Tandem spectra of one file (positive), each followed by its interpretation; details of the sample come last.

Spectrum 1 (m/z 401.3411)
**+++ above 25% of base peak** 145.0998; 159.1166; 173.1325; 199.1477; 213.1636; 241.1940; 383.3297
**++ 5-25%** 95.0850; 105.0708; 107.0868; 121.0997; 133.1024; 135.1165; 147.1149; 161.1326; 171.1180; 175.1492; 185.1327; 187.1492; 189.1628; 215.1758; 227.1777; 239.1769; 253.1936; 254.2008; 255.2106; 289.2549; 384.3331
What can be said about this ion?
The ion is C27H45O2+. Likely class: Steroids and steroid derivatives. (p = 1.00). tR 8.7 min.
Fragment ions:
  95.0850 = C7H11+
  105.0708 = C8H9+
  121.0997 = C9H13+
  135.1165 = C10H15+
  145.0998 = C11H13+
  159.1166 = C12H15+
  161.1326 = C12H17+
  173.1325 = C13H17+
  185.1327 = C14H17+
  187.1492 = C14H19+
  189.1628 = C14H21+
  199.1477 = C15H19+
  213.1636 = C16H21+ (C11H24O2 lost)
  227.1777 = C17H23+ (C10H22O2 lost)
  241.1940 = C18H25+ (C9H20O2 lost)
  254.2008 = C19H26+•
  255.2106 = C19H27+ (C8H18O2 lost)
  383.3297 = C27H43O+ (H2O lost)

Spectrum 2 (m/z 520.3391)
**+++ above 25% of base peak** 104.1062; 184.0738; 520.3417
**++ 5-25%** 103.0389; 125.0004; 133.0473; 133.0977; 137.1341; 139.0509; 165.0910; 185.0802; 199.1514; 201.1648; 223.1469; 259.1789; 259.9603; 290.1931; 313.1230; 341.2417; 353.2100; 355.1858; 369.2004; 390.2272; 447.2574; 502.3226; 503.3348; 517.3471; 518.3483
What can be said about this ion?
Fragments are those of a lysophosphatidylcholine. Mass fits LPC 18:2, C26H50NO7P, as [M+H]+. tR 8.8 min.
Fragment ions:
  103.0389 = C4H7O3+
  104.1062 = C5H14NO+
  125.0004 = C2H6O4P+
  139.0509 = C4H12O3P+
  165.0910 = C10H13O2+
  201.1648 = C15H21+
  341.2417 = C16H38O5P+ (C10H13NO2 lost)
  353.2100 = C16H34O6P+ (C10H17NO lost)
  355.1858 = C15H32O7P+ (C11H19N lost)
  369.2004 = C16H34O7P+ (C10H17N lost)
  520.3417 = C26H51NO7P+ precursor

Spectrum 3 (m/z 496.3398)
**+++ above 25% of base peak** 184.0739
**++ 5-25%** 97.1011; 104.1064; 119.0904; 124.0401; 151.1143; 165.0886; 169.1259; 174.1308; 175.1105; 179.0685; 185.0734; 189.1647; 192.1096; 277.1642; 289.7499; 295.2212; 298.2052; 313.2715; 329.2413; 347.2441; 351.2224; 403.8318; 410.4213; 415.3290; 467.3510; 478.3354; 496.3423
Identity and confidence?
Level 3: LPC 16:0 | C24H50NO7P | [M+H]+. Branching and the place of the chain on the backbone are not determined. tR 9.2 min.
Fragment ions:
  97.1011 = C7H13+
  104.1064 = C5H14NO+
  124.0401 = C6H6NO2+
  175.1105 = C12H15O+
  179.0685 = C10H11O3+
  189.1647 = C14H21+
  313.2715 = C19H37O3+ (C5H14NO4P lost)
  496.3423 = C24H51NO7P+ precursor

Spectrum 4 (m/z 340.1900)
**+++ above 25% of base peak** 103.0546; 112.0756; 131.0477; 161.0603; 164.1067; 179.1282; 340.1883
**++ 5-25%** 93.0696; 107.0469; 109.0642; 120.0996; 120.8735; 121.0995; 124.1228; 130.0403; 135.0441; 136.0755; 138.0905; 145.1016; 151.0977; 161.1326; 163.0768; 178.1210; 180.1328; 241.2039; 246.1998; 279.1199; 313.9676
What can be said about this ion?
The ion is C21H26NO3+. Likely class: Benzodioxoles. (p = 0.93). tR 9.2 min.
Fragment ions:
  93.0696 = C7H9+
  103.0546 = C8H7+
  109.0642 = C7H9O+
  112.0756 = C6H10NO+
  130.0403 = C9H6O+•
  131.0477 = C9H7O+
  135.0441 = C8H7O2+
  136.0755 = C8H10NO+
  138.0905 = C8H12NO+
  145.1016 = C11H13+ (C10H13NO3 lost)
  151.0977 = C9H13NO+•
  161.0603 = C10H9O2+ (C11H17NO lost)
  161.1326 = C12H17+ (C9H9NO3 lost)
  164.1067 = C10H14NO+ (C11H12O2 lost)
  178.1210 = C11H16NO+ (C10H10O2 lost)
  340.1883 = C21H26NO3+ precursor

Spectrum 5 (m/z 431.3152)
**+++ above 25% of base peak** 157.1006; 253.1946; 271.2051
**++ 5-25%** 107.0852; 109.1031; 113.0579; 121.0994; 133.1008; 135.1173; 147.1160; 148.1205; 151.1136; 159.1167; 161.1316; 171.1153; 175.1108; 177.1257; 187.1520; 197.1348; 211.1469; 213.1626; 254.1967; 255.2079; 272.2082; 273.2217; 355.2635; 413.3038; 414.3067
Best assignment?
Likely formula C27H42O4 ([M+H]+, ion C27H43O4+). Likely class: Steroids and steroid derivatives. (p = 0.96). tR 9.4 min.
Fragment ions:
  107.0852 = C8H11+
  133.1008 = C10H13+
  135.1173 = C10H15+
  147.1160 = C11H15+
  157.1006 = C12H13+
  159.1167 = C12H15+
  161.1316 = C12H17+
  171.1153 = C13H15+
  175.1108 = C12H15O+
  177.1257 = C12H17O+
  211.1469 = C16H19+
  213.1626 = C16H21+
  253.1946 = C19H25+ (C8H18O4 lost)
  271.2051 = C19H27O+ (C8H16O3 lost)
  273.2217 = C19H29O+ (C8H14O3 lost)
  355.2635 = C24H35O2+ (C3H8O2 lost)
  413.3038 = C27H41O3+ (H2O lost)

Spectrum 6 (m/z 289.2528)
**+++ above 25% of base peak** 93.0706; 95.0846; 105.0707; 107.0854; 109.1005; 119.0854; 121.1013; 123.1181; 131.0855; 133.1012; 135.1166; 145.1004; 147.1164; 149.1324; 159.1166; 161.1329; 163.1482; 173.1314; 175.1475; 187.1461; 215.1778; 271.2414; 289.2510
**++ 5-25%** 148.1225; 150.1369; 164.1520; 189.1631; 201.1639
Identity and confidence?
The ion is C20H33O+. (p = 1.00). tR 9.4 min.
Fragment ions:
  93.0706 = C7H9+ (C13H24O lost)
  95.0846 = C7H11+ (C13H22O lost)
  105.0707 = C8H9+ (C12H24O lost)
  107.0854 = C8H11+ (C12H22O lost)
  109.1005 = C8H13+ (C12H20O lost)
  119.0854 = C9H11+ (C11H22O lost)
  121.1013 = C9H13+ (C11H20O lost)
  131.0855 = C10H11+ (C10H22O lost)
  133.1012 = C10H13+ (C10H20O lost)
  135.1166 = C10H15+ (C10H18O lost)
  145.1004 = C11H13+ (C9H20O lost)
  147.1164 = C11H15+ (C9H18O lost)
  149.1324 = C11H17+ (C9H16O lost)
  159.1166 = C12H15+ (C8H18O lost)
  161.1329 = C12H17+ (C8H16O lost)
  163.1482 = C12H19+ (C8H14O lost)
  173.1314 = C13H17+ (C7H16O lost)
  175.1475 = C13H19+ (C7H14O lost)
  189.1631 = C14H21+ (C6H12O lost)
  201.1639 = C15H21+ (C5H12O lost)
  215.1778 = C16H23+ (C4H10O lost)
  271.2414 = C20H31+ (H2O lost)
  289.2510 = C20H33O+ precursor

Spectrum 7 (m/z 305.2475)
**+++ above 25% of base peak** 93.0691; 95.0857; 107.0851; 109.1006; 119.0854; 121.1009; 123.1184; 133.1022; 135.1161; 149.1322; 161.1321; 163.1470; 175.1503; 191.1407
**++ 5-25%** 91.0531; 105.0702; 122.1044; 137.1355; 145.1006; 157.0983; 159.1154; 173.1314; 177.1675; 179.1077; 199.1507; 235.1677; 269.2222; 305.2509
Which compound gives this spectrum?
The ion is C20H33O2+. (p = 1.00). tR 9.4 min.
Fragment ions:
  91.0531 = C7H7+
  93.0691 = C7H9+
  95.0857 = C7H11+
  105.0702 = C8H9+
  107.0851 = C8H11+ (C12H22O2 lost)
  109.1006 = C8H13+ (C12H20O2 lost)
  119.0854 = C9H11+ (C11H22O2 lost)
  121.1009 = C9H13+ (C11H20O2 lost)
  135.1161 = C10H15+ (C10H18O2 lost)
  145.1006 = C11H13+ (C9H20O2 lost)
  149.1322 = C11H17+ (C9H16O2 lost)
  159.1154 = C12H15+ (C8H18O2 lost)
  161.1321 = C12H17+ (C8H16O2 lost)
  163.1470 = C12H19+ (C8H14O2 lost)
  173.1314 = C13H17+ (C7H16O2 lost)
  235.1677 = C15H23O2+ (C5H10 lost)

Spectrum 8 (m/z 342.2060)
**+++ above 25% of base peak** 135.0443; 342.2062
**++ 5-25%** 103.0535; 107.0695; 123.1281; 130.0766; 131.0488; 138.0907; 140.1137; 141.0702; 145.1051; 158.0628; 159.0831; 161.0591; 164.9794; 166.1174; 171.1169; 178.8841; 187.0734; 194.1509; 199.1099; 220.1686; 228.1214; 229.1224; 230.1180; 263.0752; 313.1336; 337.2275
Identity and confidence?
The ion is C21H28NO3+. Likely class: Benzodioxoles. (p = 0.99). tR 9.5 min.
Fragment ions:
  103.0535 = C8H7+
  107.0695 = C4H11O3+
  131.0488 = C9H7O+
  135.0443 = C8H7O2+
  138.0907 = C8H12NO+
  141.0702 = C11H9+
  161.0591 = C10H9O2+ (C11H19NO lost)
  171.1169 = C13H15+ (C8H13NO3 lost)
  199.1099 = C14H15O+ (C7H13NO2 lost)
  220.1686 = C14H22NO+ (C7H6O2 lost)
  229.1224 = C15H17O2+ (C6H11NO lost)
  230.1180 = C14H16NO2+ (C7H12O lost)
  342.2062 = C21H28NO3+ precursor

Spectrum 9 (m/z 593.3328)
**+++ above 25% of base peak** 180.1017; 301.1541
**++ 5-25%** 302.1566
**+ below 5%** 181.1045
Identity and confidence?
The ion is C33H45N4O6+. Likely class: Tetrapyrroles and derivatives. (p = 1.00). tR 9.5 min.
Fragment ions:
  180.1017 = C10H14NO2+
  301.1541 = C17H21N2O3+

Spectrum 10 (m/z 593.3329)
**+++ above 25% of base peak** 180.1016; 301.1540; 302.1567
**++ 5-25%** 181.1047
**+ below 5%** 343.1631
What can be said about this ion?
Likely formula C33H44N4O6 ([M+H]+, ion C33H45N4O6+). Likely class: Tetrapyrroles and derivatives. (p = 0.99). tR 9.5 min.
Candidates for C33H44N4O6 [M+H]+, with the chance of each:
  45% Urobilinogen, CCC1=C(C)C(Cc2[nH]c(Cc3[nH]c(CC4NC(=O)C(C)=C4CC)c(C)c3CCC(=O)O)c(CCC(=O)O)c2C)NC1=O
  55% not listed
Fragment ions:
  180.1016 = C10H14NO2+
  301.1540 = C17H21N2O3+
  343.1631 = C19H23N2O4+

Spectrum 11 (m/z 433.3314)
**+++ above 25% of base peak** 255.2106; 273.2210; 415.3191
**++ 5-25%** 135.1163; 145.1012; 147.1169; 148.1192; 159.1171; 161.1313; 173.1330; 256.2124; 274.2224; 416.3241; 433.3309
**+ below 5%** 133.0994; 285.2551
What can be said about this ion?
The ion is C27H45O4+. (p = 1.00). tR 9.8 min.
Fragment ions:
  135.1163 = C10H15+
  145.1012 = C11H13+
  147.1169 = C11H15+
  159.1171 = C12H15+
  161.1313 = C12H17+
  173.1330 = C13H17+
  255.2106 = C19H27+ (C8H18O4 lost)
  273.2210 = C19H29O+ (C8H16O3 lost)
  285.2551 = C21H33+ (C6H12O4 lost)
  415.3191 = C27H43O3+ (H2O lost)
  433.3309 = C27H45O4+ precursor

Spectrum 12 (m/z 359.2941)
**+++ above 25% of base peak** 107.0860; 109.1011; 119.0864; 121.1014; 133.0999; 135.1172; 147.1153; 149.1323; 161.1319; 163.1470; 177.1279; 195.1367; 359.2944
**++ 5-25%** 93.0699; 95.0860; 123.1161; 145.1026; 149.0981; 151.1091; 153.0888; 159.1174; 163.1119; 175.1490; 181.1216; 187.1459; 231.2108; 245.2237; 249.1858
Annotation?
The ion is C24H39O2+. Likely class: Steroids and steroid derivatives. (p = 1.00). tR 9.9 min.
Fragment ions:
  93.0699 = C7H9+
  95.0860 = C7H11+
  107.0860 = C8H11+
  109.1011 = C8H13+
  119.0864 = C9H11+
  121.1014 = C9H13+
  123.1161 = C9H15+
  133.0999 = C10H13+
  135.1172 = C10H15+
  147.1153 = C11H15+
  149.1323 = C11H17+
  159.1174 = C12H15+
  161.1319 = C12H17+ (C12H22O2 lost)
  163.1119 = C11H15O+ (C13H24O lost)
  163.1470 = C12H19+ (C12H20O2 lost)
  175.1490 = C13H19+ (C11H20O2 lost)
  177.1279 = C12H17O+ (C12H22O lost)
  181.1216 = C11H17O2+ (C13H22 lost)
  195.1367 = C12H19O2+ (C12H20 lost)
  231.2108 = C17H27+ (C7H12O2 lost)
  249.1858 = C16H25O2+ (C8H14 lost)
  359.2944 = C24H39O2+ precursor

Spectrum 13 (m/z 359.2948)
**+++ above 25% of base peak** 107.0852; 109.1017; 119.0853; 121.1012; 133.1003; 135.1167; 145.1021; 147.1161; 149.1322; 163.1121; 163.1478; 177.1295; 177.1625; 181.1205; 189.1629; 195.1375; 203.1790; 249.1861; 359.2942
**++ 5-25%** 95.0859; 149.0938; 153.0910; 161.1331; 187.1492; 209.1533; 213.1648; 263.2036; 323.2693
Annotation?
The ion is C24H39O2+. Likely class: Steroids and steroid derivatives. (p = 1.00). tR 9.9 min.
Fragment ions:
  95.0859 = C7H11+
  107.0852 = C8H11+
  109.1017 = C8H13+
  119.0853 = C9H11+
  121.1012 = C9H13+
  133.1003 = C10H13+
  135.1167 = C10H15+
  147.1161 = C11H15+
  149.1322 = C11H17+
  153.0910 = C9H13O2+
  161.1331 = C12H17+ (C12H22O2 lost)
  163.1121 = C11H15O+ (C13H24O lost)
  163.1478 = C12H19+ (C12H20O2 lost)
  177.1625 = C13H21+ (C11H18O2 lost)
  181.1205 = C11H17O2+ (C13H22 lost)
  189.1629 = C14H21+ (C10H18O2 lost)
  195.1375 = C12H19O2+ (C12H20 lost)
  203.1790 = C15H23+ (C9H16O2 lost)
  209.1533 = C13H21O2+ (C11H18 lost)
  213.1648 = C16H21+ (C8H18O2 lost)
  249.1861 = C16H25O2+ (C8H14 lost)
  359.2942 = C24H39O2+ precursor

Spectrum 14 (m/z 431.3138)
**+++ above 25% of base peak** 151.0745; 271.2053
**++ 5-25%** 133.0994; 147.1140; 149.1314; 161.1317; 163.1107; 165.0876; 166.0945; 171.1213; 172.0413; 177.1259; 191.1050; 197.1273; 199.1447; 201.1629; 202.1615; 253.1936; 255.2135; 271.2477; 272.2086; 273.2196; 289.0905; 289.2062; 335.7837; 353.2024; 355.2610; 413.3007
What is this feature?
The ion is C27H43O4+. (p = 0.92). tR 10.1 min.
Fragment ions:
  149.1314 = C11H17+
  151.0745 = C9H11O2+
  161.1317 = C12H17+
  163.1107 = C11H15O+
  177.1259 = C12H17O+
  191.1050 = C12H15O2+
  201.1629 = C15H21+
  253.1936 = C19H25+ (C8H18O4 lost)
  271.2053 = C19H27O+ (C8H16O3 lost)
  273.2196 = C19H29O+ (C8H14O3 lost)
  355.2610 = C24H35O2+ (C3H8O2 lost)

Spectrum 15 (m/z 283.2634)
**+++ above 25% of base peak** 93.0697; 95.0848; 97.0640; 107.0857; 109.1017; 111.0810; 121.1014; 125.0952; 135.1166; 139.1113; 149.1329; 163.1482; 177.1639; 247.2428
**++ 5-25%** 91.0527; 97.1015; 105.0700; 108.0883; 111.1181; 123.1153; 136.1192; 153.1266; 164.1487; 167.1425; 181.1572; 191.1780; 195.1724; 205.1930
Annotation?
Likely formula C18H34O2 ([M+H]+, ion C18H35O2+). (p = 0.91). tR 10.3 min.
Fragment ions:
  93.0697 = C7H9+ (C11H26O2 lost)
  95.0848 = C7H11+ (C11H24O2 lost)
  97.0640 = C6H9O+ (C12H26O lost)
  97.1015 = C7H13+ (C11H22O2 lost)
  105.0700 = C8H9+ (C10H26O2 lost)
  107.0857 = C8H11+ (C10H24O2 lost)
  109.1017 = C8H13+ (C10H22O2 lost)
  111.0810 = C7H11O+ (C11H24O lost)
  121.1014 = C9H13+ (C9H22O2 lost)
  123.1153 = C9H15+ (C9H20O2 lost)
  125.0952 = C8H13O+ (C10H22O lost)
  135.1166 = C10H15+ (C8H20O2 lost)
  139.1113 = C9H15O+ (C9H20O lost)
  149.1329 = C11H17+ (C7H18O2 lost)
  153.1266 = C10H17O+ (C8H18O lost)
  167.1425 = C11H19O+ (C7H16O lost)
  181.1572 = C12H21O+ (C6H14O lost)
  195.1724 = C13H23O+ (C5H12O lost)
  205.1930 = C15H25+ (C3H10O2 lost)
  247.2428 = C18H31+ (2 H2O lost)

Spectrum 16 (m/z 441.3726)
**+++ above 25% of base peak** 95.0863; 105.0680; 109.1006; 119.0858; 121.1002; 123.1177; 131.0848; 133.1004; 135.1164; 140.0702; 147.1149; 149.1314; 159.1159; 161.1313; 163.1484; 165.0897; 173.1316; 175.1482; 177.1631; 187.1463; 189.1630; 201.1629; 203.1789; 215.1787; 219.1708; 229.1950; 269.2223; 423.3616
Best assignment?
Level 3: C30H48O2 | [M+H]+ | Soyaspongenol C or isomer | CC1(C)C=CC2(C)CCC3(C)C(=CCC4C5(C)CCC(O)C(C)(CO)C5CCC43C)C2C1. Compound class: Lipids and lipid-like molecules / Prenol lipids. tR 10.4 min.
Fragment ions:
  95.0863 = C7H11+
  109.1006 = C8H13+
  119.0858 = C9H11+
  121.1002 = C9H13+
  123.1177 = C9H15+
  131.0848 = C10H11+
  133.1004 = C10H13+
  135.1164 = C10H15+
  149.1314 = C11H17+
  159.1159 = C12H15+
  161.1313 = C12H17+
  163.1484 = C12H19+
  173.1316 = C13H17+
  175.1482 = C13H19+
  177.1631 = C13H21+
  187.1463 = C14H19+
  189.1630 = C14H21+
  201.1629 = C15H21+
  203.1789 = C15H23+
  215.1787 = C16H23+
  229.1950 = C17H25+
  423.3616 = C30H47O+ (H2O lost)

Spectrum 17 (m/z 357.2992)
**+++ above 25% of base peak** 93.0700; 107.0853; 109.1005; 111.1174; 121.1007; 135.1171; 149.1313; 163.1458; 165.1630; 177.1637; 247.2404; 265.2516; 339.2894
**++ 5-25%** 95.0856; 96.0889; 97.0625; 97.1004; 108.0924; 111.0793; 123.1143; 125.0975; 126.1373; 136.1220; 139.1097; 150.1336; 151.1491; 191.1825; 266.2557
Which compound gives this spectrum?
Tentative: MG 18:1 (C21H40O4, [M+H]+). The chain is known only by its carbons and double bonds. Class: monoacylglycerol. tR 11.8 min.
Fragment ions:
  93.0700 = C7H9+
  95.0856 = C7H11+
  97.1004 = C7H13+
  107.0853 = C8H11+
  109.1005 = C8H13+
  111.0793 = C7H11O+
  111.1174 = C8H15+
  121.1007 = C9H13+
  135.1171 = C10H15+
  149.1313 = C11H17+
  165.1630 = C12H21+ (C9H20O4 lost)
  177.1637 = C13H21+ (C8H20O4 lost)
  247.2404 = C18H31+ (C3H10O4 lost)
  265.2516 = C18H33O+ (C3H8O3 lost)
  339.2894 = C21H39O3+ (H2O lost)

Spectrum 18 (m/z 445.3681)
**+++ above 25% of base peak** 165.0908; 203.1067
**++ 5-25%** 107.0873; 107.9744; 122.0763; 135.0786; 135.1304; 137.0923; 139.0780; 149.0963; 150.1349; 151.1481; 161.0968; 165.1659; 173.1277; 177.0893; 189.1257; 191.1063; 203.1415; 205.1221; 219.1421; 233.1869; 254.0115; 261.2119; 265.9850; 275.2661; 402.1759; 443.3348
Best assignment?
The ion is C29H49O3+. Likely class: Prenol lipids. (p = 0.93). tR 12.1 min.
Fragment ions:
  149.0963 = C10H13O+
  151.1481 = C11H19+
  161.0968 = C11H13O+
  165.0908 = C10H13O2+
  177.0893 = C11H13O2+
  189.1257 = C13H17O+
  191.1063 = C12H15O2+
  203.1067 = C13H15O2+
  203.1415 = C14H19O+
  205.1221 = C13H17O2+

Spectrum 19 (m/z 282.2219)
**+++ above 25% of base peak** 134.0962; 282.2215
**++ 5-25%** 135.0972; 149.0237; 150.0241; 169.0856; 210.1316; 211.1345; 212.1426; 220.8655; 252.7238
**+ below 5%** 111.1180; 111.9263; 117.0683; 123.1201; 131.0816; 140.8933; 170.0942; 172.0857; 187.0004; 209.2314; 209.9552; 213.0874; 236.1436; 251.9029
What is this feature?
Likely formula C20H27N ([M+H]+, ion C20H28N+). (p = 0.96). tR 12.2 min.
Candidates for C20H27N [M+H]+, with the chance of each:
  37% DBDPA, CC(C)(C)c1ccc(Nc2ccc(C(C)(C)C)cc2)cc1
  15% N-phenyl-4-(2,4,4-trimethylpentan-2-yl)aniline, CC(C)(C)CC(C)(C)c1ccc(Nc2ccccc2)cc1
  48% not listed
Fragment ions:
  134.0962 = C9H12N+ (C11H16 lost)
  211.1345 = C15H17N+•
  212.1426 = C15H18N+ (C5H10 lost)
  282.2215 = C20H28N+ precursor

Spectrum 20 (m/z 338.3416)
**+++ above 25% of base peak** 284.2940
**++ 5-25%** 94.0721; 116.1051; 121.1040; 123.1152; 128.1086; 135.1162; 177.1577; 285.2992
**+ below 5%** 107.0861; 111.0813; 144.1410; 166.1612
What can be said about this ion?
Likely formula C22H43NO ([M+H]+, ion C22H44NO+). Likely class: Fatty Acyls. (p = 0.91). tR 13.6 min.
Fragment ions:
  107.0861 = C8H11+
  111.0813 = C7H11O+
  135.1162 = C10H15+
  284.2940 = C18H38NO+ (C4H6 lost)

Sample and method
The study covers: Homo sapiens, Rattus norvegicus
Acquired on: maXis
Preparation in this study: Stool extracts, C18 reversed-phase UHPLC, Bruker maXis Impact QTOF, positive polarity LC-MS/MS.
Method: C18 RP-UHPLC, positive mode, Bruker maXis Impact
Material: stool
Study: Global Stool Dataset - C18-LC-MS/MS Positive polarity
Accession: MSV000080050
